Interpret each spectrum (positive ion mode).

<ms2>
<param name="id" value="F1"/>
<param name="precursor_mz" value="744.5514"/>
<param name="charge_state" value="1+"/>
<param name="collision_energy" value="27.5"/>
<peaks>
  <pt mz="86.0967" intensity="4.36" assignment="C5H12N+"/>
  <pt mz="184.0741" intensity="100.00" assignment="C5H15NO4P+"/>
</peaks>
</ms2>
Composition C41H79NO8P+; not identified further. Likely class: Glycerophospholipids. (p = 1.00). It comes off at 8.5 min.

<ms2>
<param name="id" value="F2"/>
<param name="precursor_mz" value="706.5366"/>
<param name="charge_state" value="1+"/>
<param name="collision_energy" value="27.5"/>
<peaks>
  <pt mz="86.0967" intensity="3.73"/>
  <pt mz="184.0741" intensity="100.00" assignment="C5H15NO4P+"/>
  <pt mz="185.0777" intensity="3.10"/>
  <pt mz="186.0786" intensity="2.68"/>
</peaks>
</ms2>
PC 30:0, C38H76NO8P, [M+H]+; phosphatidylcholine by its class-specific fragments. Sum composition; the individual chains are not resolved. It comes off at 8.6 min.

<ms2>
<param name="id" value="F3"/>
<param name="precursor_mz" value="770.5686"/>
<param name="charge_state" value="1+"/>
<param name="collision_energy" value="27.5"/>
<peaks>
  <pt mz="86.0967" intensity="3.65"/>
  <pt mz="184.0741" intensity="100.00" assignment="C5H15NO4P+"/>
</peaks>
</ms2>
C43H81NO8P+; most likely C43H80NO8P as [M+H]+. No structure assigned. (p = 0.96). It comes off at 8.6 min.

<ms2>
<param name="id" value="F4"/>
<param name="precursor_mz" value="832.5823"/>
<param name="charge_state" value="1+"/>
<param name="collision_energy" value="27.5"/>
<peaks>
  <pt mz="86.0967" intensity="4.62" assignment="C5H12N+"/>
  <pt mz="184.0741" intensity="100.00" assignment="C5H15NO4P+"/>
</peaks>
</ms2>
C48H83NO8P+; most likely C48H82NO8P as [M+H]+. No structure assigned. (p = 0.99). It comes off at 8.6 min.

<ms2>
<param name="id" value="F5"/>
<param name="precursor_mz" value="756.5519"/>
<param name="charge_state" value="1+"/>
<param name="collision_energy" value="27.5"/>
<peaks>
  <pt mz="86.0968" intensity="4.39" assignment="C5H12N+"/>
  <pt mz="91.9526" intensity="2.36"/>
  <pt mz="184.0740" intensity="100.00" assignment="C5H15NO4P+"/>
  <pt mz="571.5536" intensity="3.74"/>
</peaks>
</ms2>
Fragments are those of a phosphatidylcholine. Mass fits PC 34:3, C42H78NO8P, as [M+H]+. Sum composition; the individual chains are not resolved. It comes off at 8.7 min.

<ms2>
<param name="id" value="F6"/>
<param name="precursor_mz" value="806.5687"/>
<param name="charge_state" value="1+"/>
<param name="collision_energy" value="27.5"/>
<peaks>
  <pt mz="86.0966" intensity="4.39" assignment="C5H12N+"/>
  <pt mz="184.0740" intensity="100.00" assignment="C5H15NO4P+"/>
</peaks>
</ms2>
[M+H]+ of PC 38:6, C46H80NO8P. (p = 0.96). It comes off at 8.8 min.

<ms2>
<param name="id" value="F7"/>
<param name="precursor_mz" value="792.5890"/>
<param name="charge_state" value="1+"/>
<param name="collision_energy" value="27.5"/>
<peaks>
  <pt mz="86.0967" intensity="4.15" assignment="C5H12N+"/>
  <pt mz="184.0741" intensity="100.00" assignment="C5H15NO4P+"/>
</peaks>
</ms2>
ether phosphatidylcholine; PC O-38:6; C46H82NO7P; [M+H]+. It comes off at 8.8 min.

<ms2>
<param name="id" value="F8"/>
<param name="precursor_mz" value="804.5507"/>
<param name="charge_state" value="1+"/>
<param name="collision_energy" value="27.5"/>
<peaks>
  <pt mz="57.0703" intensity="2.37"/>
  <pt mz="69.0537" intensity="5.42"/>
  <pt mz="71.0731" intensity="2.11"/>
  <pt mz="71.0858" intensity="2.21"/>
  <pt mz="81.0703" intensity="2.68"/>
  <pt mz="83.0856" intensity="2.19"/>
  <pt mz="86.0967" intensity="44.70" assignment="C5H12N+"/>
  <pt mz="91.9521" intensity="2.46"/>
  <pt mz="95.0859" intensity="2.79"/>
  <pt mz="109.1016" intensity="3.01"/>
  <pt mz="146.9823" intensity="94.43" assignment="C2H5NaO4P+"/>
  <pt mz="184.0740" intensity="9.09"/>
  <pt mz="313.2744" intensity="13.31" assignment="C19H37O3+"/>
  <pt mz="489.2372" intensity="4.45" assignment="C25H39NaO6P+"/>
  <pt mz="599.5063" intensity="12.01"/>
  <pt mz="621.4875" intensity="100.00"/>
  <pt mz="745.4809" intensity="13.18" assignment="C41H71NaO8P+ (C3H9N lost)"/>
  <pt mz="804.5558" intensity="3.70" assignment="C44H80NNaO8P+ (precursor)"/>
</peaks>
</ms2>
C44H80NNaO8P+; most likely C44H80NO8P as [M+Na]+. No structure assigned. (p = 0.92). It comes off at 8.8 min.

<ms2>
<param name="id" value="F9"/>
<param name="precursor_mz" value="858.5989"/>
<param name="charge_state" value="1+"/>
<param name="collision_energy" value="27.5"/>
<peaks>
  <pt mz="86.0967" intensity="4.79" assignment="C5H12N+"/>
  <pt mz="184.0741" intensity="100.00" assignment="C5H15NO4P+"/>
</peaks>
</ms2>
C50H85NO8P+; most likely C50H84NO8P as [M+H]+. No structure assigned. (p = 0.99). It comes off at 8.8 min.

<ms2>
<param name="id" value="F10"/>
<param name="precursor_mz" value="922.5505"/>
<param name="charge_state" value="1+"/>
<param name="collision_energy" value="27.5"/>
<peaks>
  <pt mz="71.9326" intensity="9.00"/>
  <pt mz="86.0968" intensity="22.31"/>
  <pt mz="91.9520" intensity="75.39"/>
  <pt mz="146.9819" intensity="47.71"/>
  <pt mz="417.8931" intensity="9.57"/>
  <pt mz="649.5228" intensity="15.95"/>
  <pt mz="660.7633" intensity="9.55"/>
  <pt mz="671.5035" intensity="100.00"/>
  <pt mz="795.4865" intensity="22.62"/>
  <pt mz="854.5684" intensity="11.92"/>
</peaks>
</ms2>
No confident match or formula. It comes off at 8.8 min.

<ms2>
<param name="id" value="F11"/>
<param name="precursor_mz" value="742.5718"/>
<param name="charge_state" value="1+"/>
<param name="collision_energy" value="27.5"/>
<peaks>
  <pt mz="86.0969" intensity="2.37"/>
  <pt mz="91.9498" intensity="10.92"/>
  <pt mz="91.9559" intensity="2.08"/>
  <pt mz="184.0740" intensity="100.00" assignment="C5H15NO4P+"/>
  <pt mz="185.0776" intensity="7.87"/>
  <pt mz="186.0784" intensity="9.22"/>
  <pt mz="187.0823" intensity="2.38"/>
  <pt mz="564.7485" intensity="2.51"/>
</peaks>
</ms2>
[M+H]+ of PC O-34:3, C42H80NO7P (rule-based lipid annotation). Sum composition; the individual chains are not resolved. It comes off at 8.8 min.

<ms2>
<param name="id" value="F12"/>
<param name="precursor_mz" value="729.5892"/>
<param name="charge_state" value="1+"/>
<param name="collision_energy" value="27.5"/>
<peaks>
  <pt mz="86.0967" intensity="3.77"/>
  <pt mz="184.0741" intensity="100.00" assignment="C5H15NO4P+"/>
</peaks>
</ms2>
[M+H]+ of SM 36:2;O2, C41H81N2O6P (rule-based lipid annotation). It comes off at 8.8 min.

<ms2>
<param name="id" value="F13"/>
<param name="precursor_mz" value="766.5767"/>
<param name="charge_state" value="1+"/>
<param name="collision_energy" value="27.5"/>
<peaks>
  <pt mz="57.0704" intensity="4.43" assignment="C4H9+"/>
  <pt mz="67.0546" intensity="4.33" assignment="C5H7+"/>
  <pt mz="71.0858" intensity="4.47" assignment="C5H11+"/>
  <pt mz="79.0544" intensity="2.99"/>
  <pt mz="81.0702" intensity="5.24" assignment="C6H9+"/>
  <pt mz="83.0859" intensity="3.06"/>
  <pt mz="85.1014" intensity="3.55"/>
  <pt mz="86.0967" intensity="3.20"/>
  <pt mz="91.0547" intensity="3.59"/>
  <pt mz="91.9517" intensity="6.09"/>
  <pt mz="93.0705" intensity="3.97"/>
  <pt mz="95.0859" intensity="5.18" assignment="C7H11+"/>
  <pt mz="105.0702" intensity="2.92"/>
  <pt mz="109.1014" intensity="3.15"/>
  <pt mz="119.0860" intensity="2.35"/>
  <pt mz="184.0740" intensity="100.00" assignment="C5H15NO4P+"/>
  <pt mz="624.5030" intensity="2.26"/>
  <pt mz="625.5120" intensity="19.24"/>
</peaks>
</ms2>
Composition C44H81NO7P+; not identified further. (p = 0.99). It comes off at 8.9 min.

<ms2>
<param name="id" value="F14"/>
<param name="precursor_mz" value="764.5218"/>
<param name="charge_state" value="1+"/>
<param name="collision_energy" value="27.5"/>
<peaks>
  <pt mz="57.0704" intensity="23.13" assignment="C4H9+"/>
  <pt mz="67.0546" intensity="22.02" assignment="C5H7+"/>
  <pt mz="71.0859" intensity="24.11" assignment="C5H11+"/>
  <pt mz="79.0545" intensity="16.80" assignment="C6H7+"/>
  <pt mz="81.0702" intensity="28.54" assignment="C6H9+"/>
  <pt mz="83.0858" intensity="18.29" assignment="C6H11+"/>
  <pt mz="85.1014" intensity="16.83" assignment="C6H13+"/>
  <pt mz="91.0545" intensity="23.17" assignment="C7H7+"/>
  <pt mz="91.9534" intensity="16.10"/>
  <pt mz="93.0702" intensity="20.69" assignment="C7H9+"/>
  <pt mz="95.0858" intensity="34.69" assignment="C7H11+"/>
  <pt mz="105.0701" intensity="14.36" assignment="C8H9+"/>
  <pt mz="109.1016" intensity="20.14" assignment="C8H13+"/>
  <pt mz="117.0703" intensity="16.48" assignment="C9H9+"/>
  <pt mz="119.0860" intensity="17.68" assignment="C9H11+"/>
  <pt mz="131.0860" intensity="17.46" assignment="C10H11+"/>
  <pt mz="313.2748" intensity="14.56" assignment="C19H37O3+"/>
  <pt mz="623.5054" intensity="100.00" assignment="C41H67O4+"/>
</peaks>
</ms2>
Lipid: PE 38:6 (C43H74NO8P, [M+H]+). It comes off at 8.9 min.

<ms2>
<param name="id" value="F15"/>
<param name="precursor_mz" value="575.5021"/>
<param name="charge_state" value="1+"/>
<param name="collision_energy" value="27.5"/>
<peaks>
  <pt mz="55.0547" intensity="11.77" assignment="C4H7+"/>
  <pt mz="57.0704" intensity="68.26" assignment="C4H9+"/>
  <pt mz="67.0546" intensity="51.17" assignment="C5H7+"/>
  <pt mz="69.0702" intensity="29.47" assignment="C5H9+"/>
  <pt mz="71.0858" intensity="58.98" assignment="C5H11+"/>
  <pt mz="81.0702" intensity="92.97" assignment="C6H9+"/>
  <pt mz="83.0858" intensity="49.15" assignment="C6H11+"/>
  <pt mz="85.1014" intensity="37.48" assignment="C6H13+"/>
  <pt mz="91.9497" intensity="32.59"/>
  <pt mz="93.0702" intensity="18.03" assignment="C7H9+"/>
  <pt mz="95.0859" intensity="100.00" assignment="C7H11+"/>
  <pt mz="97.1015" intensity="22.16" assignment="C7H13+"/>
  <pt mz="109.1015" intensity="63.48" assignment="C8H13+"/>
  <pt mz="121.1017" intensity="13.75" assignment="C9H13+"/>
  <pt mz="123.1170" intensity="33.42" assignment="C9H15+"/>
  <pt mz="137.1329" intensity="15.20" assignment="C10H17+"/>
  <pt mz="239.2384" intensity="13.64" assignment="C16H31O+"/>
  <pt mz="575.5056" intensity="65.67" assignment="C37H67O4+ (precursor)"/>
</peaks>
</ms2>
C37H67O4+; most likely C37H68O5 as [M+H-H2O]+. No structure assigned. Likely class: Glycerolipids. (p = 0.95). It comes off at 8.9 min.

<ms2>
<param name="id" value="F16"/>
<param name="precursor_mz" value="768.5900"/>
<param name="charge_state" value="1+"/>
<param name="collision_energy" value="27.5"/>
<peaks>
  <pt mz="86.0965" intensity="3.18"/>
  <pt mz="91.9509" intensity="7.72"/>
  <pt mz="184.0739" intensity="100.00" assignment="C5H15NO4P+"/>
</peaks>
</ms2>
ether phosphatidylcholine; PC O-36:4; C44H82NO7P; [M+H]+. Only the total of carbons and double bonds is known. It comes off at 9.0 min.

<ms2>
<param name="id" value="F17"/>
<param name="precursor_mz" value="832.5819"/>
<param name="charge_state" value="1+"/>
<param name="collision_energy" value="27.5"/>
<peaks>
  <pt mz="86.0967" intensity="5.25" assignment="C5H12N+"/>
  <pt mz="184.0740" intensity="100.00" assignment="C5H15NO4P+"/>
</peaks>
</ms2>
PC 40:7, C48H82NO8P, [M+H]+; phosphatidylcholine by its class-specific fragments. It comes off at 9.0 min.

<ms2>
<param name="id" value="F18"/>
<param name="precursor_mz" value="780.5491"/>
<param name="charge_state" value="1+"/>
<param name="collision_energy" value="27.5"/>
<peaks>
  <pt mz="81.0702" intensity="2.82"/>
  <pt mz="83.0857" intensity="2.01"/>
  <pt mz="86.0967" intensity="27.93" assignment="C5H12N+"/>
  <pt mz="91.9513" intensity="2.44"/>
  <pt mz="95.0859" intensity="2.98"/>
  <pt mz="109.1013" intensity="2.72"/>
  <pt mz="146.9823" intensity="100.00" assignment="C2H5NaO4P+"/>
  <pt mz="184.0741" intensity="2.95"/>
  <pt mz="465.2401" intensity="4.50" assignment="C23H39NaO6P+"/>
  <pt mz="575.5054" intensity="19.93"/>
  <pt mz="597.4875" intensity="52.39"/>
  <pt mz="721.4816" intensity="10.52" assignment="C39H71NaO8P+ (C3H9N lost)"/>
  <pt mz="780.5546" intensity="3.72" assignment="C42H80NNaO8P+ (precursor)"/>
</peaks>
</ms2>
C42H80NNaO8P+; most likely C42H80NO8P as [M+Na]+. No structure assigned. Likely class: Glycerophospholipids. (p = 0.98). It comes off at 9.0 min.

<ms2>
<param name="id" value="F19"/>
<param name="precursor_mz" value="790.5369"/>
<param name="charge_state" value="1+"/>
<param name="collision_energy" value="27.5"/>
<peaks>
  <pt mz="67.0545" intensity="28.49" assignment="C5H7+"/>
  <pt mz="69.0702" intensity="20.52" assignment="C5H9+"/>
  <pt mz="79.0544" intensity="16.81" assignment="C6H7+"/>
  <pt mz="81.0702" intensity="37.04" assignment="C6H9+"/>
  <pt mz="83.0857" intensity="19.35" assignment="C6H11+"/>
  <pt mz="91.0546" intensity="23.21" assignment="C7H7+"/>
  <pt mz="91.9500" intensity="19.47"/>
  <pt mz="93.0703" intensity="23.29" assignment="C7H9+"/>
  <pt mz="95.0859" intensity="32.47" assignment="C7H11+"/>
  <pt mz="105.0703" intensity="15.98" assignment="C8H9+"/>
  <pt mz="107.0857" intensity="14.33" assignment="C8H11+"/>
  <pt mz="109.1015" intensity="19.37" assignment="C8H13+"/>
  <pt mz="119.0859" intensity="15.48" assignment="C9H11+"/>
  <pt mz="121.1017" intensity="20.91" assignment="C9H13+"/>
  <pt mz="131.0860" intensity="15.00" assignment="C10H11+"/>
  <pt mz="135.1172" intensity="20.39" assignment="C10H15+"/>
  <pt mz="184.0740" intensity="42.55" assignment="C5H15NO4P+"/>
  <pt mz="649.5212" intensity="100.00" assignment="C43H69O4+"/>
</peaks>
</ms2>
Composition C45H77NO8P+; not identified further. Likely class: Glycerophospholipids. (p = 1.00). It comes off at 9.0 min.

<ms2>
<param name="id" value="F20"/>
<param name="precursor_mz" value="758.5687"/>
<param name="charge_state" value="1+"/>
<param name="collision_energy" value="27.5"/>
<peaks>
  <pt mz="86.0967" intensity="4.51" assignment="C5H12N+"/>
  <pt mz="184.0741" intensity="100.00" assignment="C5H15NO4P+"/>
</peaks>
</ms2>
[M+H]+ of PC 34:2, C42H80NO8P. (p = 0.99). It comes off at 9.1 min.

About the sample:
Sample origin: Mus musculus
MS platform: Thermo Q Exactive Orbitrap
Treatment: dimethyl fumarate
Medium: control diet
Material: blood plasma
Sample metadata: diet: ctrl; chromatography: Reversed phase; Thermo Acclaim C30 (150 x 2.1mm,3um); sample source: Plasma
Dataset: Diet modulates the protective effects of dimethyl fumarate mediated by the immunometabolic neutrophil receptor HCA2 - Lipidomics
